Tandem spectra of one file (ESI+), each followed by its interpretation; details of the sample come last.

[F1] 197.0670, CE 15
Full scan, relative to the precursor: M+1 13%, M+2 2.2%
112.050	113	C4H6N3O+
140.047	198
142.060	873	C5H8N3O2+
152.047	117
152.073	117
156.066	985
157.069	163
169.073	999	C6H9N4O2+
182.046	110
197.068	783	C7H9N4O3+ (precursor)
Interpretation: Ion formula C7H9N4O3+; adduct and structure open. tR 101 s.
Chance of each structure for C7H8N4O3 [M+H]+: 1,3-dimethyluric acid, Cn1c(=O)c2[nH]c(=O)[nH]c2n(C)c1=O, p=0.30 | 1,7-dimethyluric acid, Cn1c(=O)[nH]c2[nH]c(=O)n(C)c2c1=O, p=0.23 | 1,9-dimethyluric acid, Cn1c(=O)[nH]c2c([nH]c(=O)n2C)c1=O, p=0.16 | 6,8-dihydroxy-3,7-dimethylpurin-2-one, Cn1c(=O)[nH]c(=O)c2c1[nH]c(=O)n2C, p=0.15 | something else, p=0.16

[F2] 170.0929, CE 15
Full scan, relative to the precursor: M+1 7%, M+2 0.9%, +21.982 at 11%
109.040	101	C5H5N2O+
109.077	175	C6H9N2+
125.072	999	C6H9N2O+
126.072	84
153.066	446	C7H9N2O2+
Interpretation: Ion C7H12N3O2+, likely [M+H]+ of C7H11N3O2; structure open. Likely class: Carboxylic acids and derivatives. tR 42 s.
Chance of each structure for C7H11N3O2 [M+H]+: 2-amino-2-(1,5-dimethylpyrazol-3-yl)acetic acid, Cc1cc(C(N)C(=O)O)nn1C, p=0.22 | 1-Methyl-L-histidine, Cn1cnc(CC(N)C(=O)O)c1, p=0.10 | something else, p=0.68

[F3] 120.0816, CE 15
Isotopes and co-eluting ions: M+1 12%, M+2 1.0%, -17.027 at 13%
103.055	999	C8H7+
104.057	60
108.070	75
118.066	85
120.081	289	C8H10N+ (precursor)
120.085	220
Interpretation: Ion formula C8H10N+; adduct and structure open. tR 97 s.

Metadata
Acquired on: Waters SYNAPT G2-S
